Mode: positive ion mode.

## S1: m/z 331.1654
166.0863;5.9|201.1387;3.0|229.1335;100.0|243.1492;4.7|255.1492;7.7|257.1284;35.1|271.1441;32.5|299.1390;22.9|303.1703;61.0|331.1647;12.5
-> Ion C18H23N2O4+, likely [M+H]+ of C18H22N2O4; structure open. Estimated probability 0.87. Retention 499 s.
Ranked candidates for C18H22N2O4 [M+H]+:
  CCC1=C(C)C(=O)NC1=Cc1[nH]c(C=O)c(CCC(=O)OC)c1C, p=30%
  CCC1=C(C)C(=Cc2[nH]c(C=O)c(CCC(=O)OC)c2C)NC1=O, p=5%
  none of these, p=65%
Peak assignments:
  166.0863 C9H12NO2+
  229.1335 C14H17N2O+
  243.1492 C15H19N2O+ (loss of C3H4O3)
  255.1492 C16H19N2O+ (loss of C2H4O3)
  257.1284 C15H17N2O2+ (loss of C3H6O2)
  271.1441 C16H19N2O2+ (loss of C2H4O2)
  299.1390 C17H19N2O3+ (loss of CH4O)
  303.1703 C17H23N2O3+ (loss of CO)
  331.1647 C18H23N2O4+ (precursor)

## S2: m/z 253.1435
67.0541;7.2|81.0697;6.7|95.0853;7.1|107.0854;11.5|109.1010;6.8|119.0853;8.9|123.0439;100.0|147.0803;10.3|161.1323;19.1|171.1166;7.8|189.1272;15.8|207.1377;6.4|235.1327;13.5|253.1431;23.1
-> Ion C14H21O4+, likely [M+H]+ of C14H20O4; structure open. Estimated probability 0.82. Retention 499 s.
Peak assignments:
  67.0541 C5H7+
  81.0697 C6H9+
  95.0853 C7H11+
  107.0854 C8H11+
  109.1010 C8H13+
  119.0853 C9H11+
  123.0439 C7H7O2+
  147.0803 C10H11O+
  161.1323 C12H17+ (loss of C2H4O4)
  171.1166 C13H15+ (loss of CH6O4)
  189.1272 C13H17O+ (loss of CH2O2 + H2O)
  207.1377 C13H19O2+ (loss of CH2O2)
  235.1327 C14H19O3+ (loss of H2O)
  253.1431 C14H21O4+ (precursor)

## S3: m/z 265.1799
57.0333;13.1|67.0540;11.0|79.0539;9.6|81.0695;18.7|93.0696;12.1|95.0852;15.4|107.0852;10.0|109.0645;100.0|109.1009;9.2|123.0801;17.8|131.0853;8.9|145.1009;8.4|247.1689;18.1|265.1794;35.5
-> Ion formula C16H25O3+; adduct and structure open. Estimated probability 1.00. Retention 500 s.
Peak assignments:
  57.0333 C3H5O+
  67.0540 C5H7+
  79.0539 C6H7+
  81.0695 C6H9+
  93.0696 C7H9+
  95.0852 C7H11+
  107.0852 C8H11+
  109.0645 C7H9O+
  109.1009 C8H13+
  123.0801 C8H11O+
  131.0853 C10H11+
  145.1009 C11H13+
  247.1689 C16H23O2+ (loss of H2O)
  265.1794 C16H25O3+ (precursor)

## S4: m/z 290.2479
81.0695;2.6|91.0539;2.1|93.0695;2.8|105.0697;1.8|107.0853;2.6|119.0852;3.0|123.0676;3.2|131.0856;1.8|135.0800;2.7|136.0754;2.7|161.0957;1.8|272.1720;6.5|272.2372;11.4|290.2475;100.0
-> Ion formula C19H32NO+; adduct and structure open. Estimated probability 0.93. Retention 500 s.
Peak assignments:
  81.0695 C6H9+
  91.0539 C7H7+
  93.0695 C7H9+
  105.0697 C8H9+
  107.0853 C8H11+
  119.0852 C9H11+
  123.0676 C7H9NO+•
  131.0856 C10H11+
  135.0800 C9H11O+
  136.0754 C8H10NO+
  161.0957 C11H13O+
  272.2372 C19H30N+ (loss of H2O)
  290.2475 C19H32NO+ (precursor)

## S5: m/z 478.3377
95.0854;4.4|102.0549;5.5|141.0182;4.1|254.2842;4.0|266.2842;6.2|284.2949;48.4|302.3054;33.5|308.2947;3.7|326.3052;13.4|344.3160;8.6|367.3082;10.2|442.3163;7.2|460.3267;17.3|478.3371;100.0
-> Ion C24H48NO8+, likely [M+H]+ of C24H47NO8; structure open. Estimated probability 0.96. Retention 500 s.
Peak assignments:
  95.0854 C7H11+
  102.0549 C4H8NO2+
  141.0182 C6H5O4+
  254.2842 C17H36N+
  266.2842 C18H36N+
  284.2949 C18H38NO+
  302.3054 C18H40NO2+
  308.2947 C20H38NO+
  326.3052 C20H40NO2+
  344.3160 C20H42NO3+
  442.3163 C24H44NO6+ (loss of 2 H2O)
  460.3267 C24H46NO7+ (loss of H2O)
  478.3371 C24H48NO8+ (precursor)

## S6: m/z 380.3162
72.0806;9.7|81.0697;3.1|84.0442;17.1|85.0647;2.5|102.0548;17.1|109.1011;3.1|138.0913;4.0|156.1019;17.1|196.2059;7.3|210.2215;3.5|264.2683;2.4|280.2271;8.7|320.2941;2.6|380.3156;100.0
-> Ion formula C23H42NO3+; adduct and structure open. Estimated probability 0.98. Retention 505 s.
Peak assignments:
  72.0806 C4H10N+
  81.0697 C6H9+
  84.0442 C4H6NO+
  85.0647 C5H9O+
  102.0548 C4H8NO2+
  109.1011 C8H13+
  138.0913 C8H12NO+
  156.1019 C8H14NO2+
  196.2059 C13H26N+
  210.2215 C14H28N+
  264.2683 C18H34N+
  280.2271 C17H30NO2+
  320.2941 C21H38NO+ (loss of C2H4O2)
  380.3156 C23H42NO3+ (precursor)

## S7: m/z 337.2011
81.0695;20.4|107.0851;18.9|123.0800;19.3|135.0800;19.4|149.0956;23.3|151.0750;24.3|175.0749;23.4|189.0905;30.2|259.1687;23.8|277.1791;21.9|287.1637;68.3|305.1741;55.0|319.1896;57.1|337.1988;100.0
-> Ion formula C19H29O5+; adduct and structure open. Estimated probability 0.99. Retention 506 s.
Peak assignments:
  81.0695 C6H9+
  107.0851 C8H11+
  123.0800 C8H11O+
  135.0800 C9H11O+
  149.0956 C10H13O+
  151.0750 C9H11O2+
  175.0749 C11H11O2+
  189.0905 C12H13O2+
  259.1687 C17H23O2+ (loss of C2H6O3)
  277.1791 C17H25O3+ (loss of C2H4O2)
  287.1637 C18H23O3+ (loss of CH6O2)
  305.1741 C18H25O4+ (loss of CH4O)
  319.1896 C19H27O4+ (loss of H2O)
  337.1988 C19H29O5+ (precursor)

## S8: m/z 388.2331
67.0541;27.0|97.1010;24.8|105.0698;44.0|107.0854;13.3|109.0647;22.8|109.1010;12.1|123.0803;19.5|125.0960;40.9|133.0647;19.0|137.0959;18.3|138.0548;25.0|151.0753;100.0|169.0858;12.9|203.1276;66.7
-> Ion formula C19H34NO7+; adduct and structure open. Estimated probability 0.99. Retention 508 s.
Peak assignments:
  67.0541 C5H7+
  97.1010 C7H13+
  105.0698 C8H9+
  107.0854 C8H11+
  109.0647 C7H9O+
  109.1010 C8H13+
  123.0803 C8H11O+
  125.0960 C8H13O+
  133.0647 C9H9O+
  137.0959 C9H13O+
  151.0753 C9H11O2+
  169.0858 C9H13O3+
  203.1276 C10H19O4+

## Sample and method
Instrument: Orbitrap Fusion Lumos
Method: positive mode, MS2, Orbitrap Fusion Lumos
Material: algal extract
Study: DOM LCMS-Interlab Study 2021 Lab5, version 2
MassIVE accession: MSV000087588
